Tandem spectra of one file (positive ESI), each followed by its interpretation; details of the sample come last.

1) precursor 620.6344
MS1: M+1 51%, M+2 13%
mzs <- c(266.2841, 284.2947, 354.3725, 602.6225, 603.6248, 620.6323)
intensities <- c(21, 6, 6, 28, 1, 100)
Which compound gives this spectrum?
The ion is C41H82NO2+. Class: Sphingolipids. Elutes at 9.2 min. CE 23.
Peak formulas, by exact mass: 266.2841 C18H36N+; 284.2947 C18H38NO+; 354.3725 C23H48NO+; 602.6225 C41H80NO+ loss of H2O; 620.6323 precursor

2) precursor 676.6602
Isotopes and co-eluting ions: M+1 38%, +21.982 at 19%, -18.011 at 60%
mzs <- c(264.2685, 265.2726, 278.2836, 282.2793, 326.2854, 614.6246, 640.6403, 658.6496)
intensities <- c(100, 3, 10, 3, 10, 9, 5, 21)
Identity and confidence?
Cer 18:1;O2/26:1, C44H85NO3, [M+H]+; ceramide by its class-specific fragments. Elutes at 9.4 min. CE 23.
Peak formulas, by exact mass: 264.2685 C18H34N+; 278.2836 C19H36N+; 614.6246 C42H80NO+ loss of C2H6O2; 640.6403 C44H82NO+ loss of 2 H2O; 658.6496 C44H84NO2+ loss of H2O

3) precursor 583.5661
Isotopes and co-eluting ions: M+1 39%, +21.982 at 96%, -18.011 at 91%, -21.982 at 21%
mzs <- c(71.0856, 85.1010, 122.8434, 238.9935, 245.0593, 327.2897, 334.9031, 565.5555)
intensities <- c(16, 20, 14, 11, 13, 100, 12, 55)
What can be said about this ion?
The ion is C37H75O4+. Class: Glycerolipids. Elutes at 9.4 min. CE 23.
Peak formulas, by exact mass: 71.0856 C5H11+; 85.1010 C6H13+; 327.2897 C20H39O3+; 565.5555 C37H73O3+ loss of H2O

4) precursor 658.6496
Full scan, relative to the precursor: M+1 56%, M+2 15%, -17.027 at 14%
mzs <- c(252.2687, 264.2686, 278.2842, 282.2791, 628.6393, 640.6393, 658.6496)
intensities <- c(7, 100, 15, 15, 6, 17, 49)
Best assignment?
The ion is C44H84NO2+. Class: Sphingolipids. Elutes at 9.4 min. CE 23.
Peak formulas, by exact mass: 252.2687 C17H34N+; 264.2686 C18H34N+; 278.2842 C19H36N+; 282.2791 C18H36NO+; 628.6393 C43H82NO+ loss of CH2O; 640.6393 C44H82NO+ loss of H2O; 658.6496 precursor

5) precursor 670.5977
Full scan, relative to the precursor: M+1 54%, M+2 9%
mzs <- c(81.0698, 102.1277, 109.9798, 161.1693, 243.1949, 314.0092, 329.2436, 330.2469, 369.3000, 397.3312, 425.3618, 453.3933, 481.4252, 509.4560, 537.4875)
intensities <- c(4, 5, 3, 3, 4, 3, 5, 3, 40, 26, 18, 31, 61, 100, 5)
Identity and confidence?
Likely formula C40H76O6 ([M+NH4]+, ion C40H80NO6+). Class: Glycerolipids. Elutes at 9.4 min. CE 23.
Peak formulas, by exact mass: 81.0698 C6H9+; 243.1949 C14H27O3+; 369.3000 C22H41O4+; 397.3312 C24H45O4+; 425.3618 C26H49O4+; 453.3933 C28H53O4+; 481.4252 C30H57O4+; 509.4560 C32H61O4+; 537.4875 C34H65O4+

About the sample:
Source: Homo sapiens
Instrument: Thermo Orbitrap Exploris 240
Preparation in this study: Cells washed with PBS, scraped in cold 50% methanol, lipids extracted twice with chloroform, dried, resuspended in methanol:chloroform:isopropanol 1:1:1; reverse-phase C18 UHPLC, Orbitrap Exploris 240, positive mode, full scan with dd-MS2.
Material: cultured fibroblast cells
Treatment: HCMV infection (TB40/E-GFP)
Time: 72 hours post infection
Strain: HFF-hTERT fibroblasts
Sample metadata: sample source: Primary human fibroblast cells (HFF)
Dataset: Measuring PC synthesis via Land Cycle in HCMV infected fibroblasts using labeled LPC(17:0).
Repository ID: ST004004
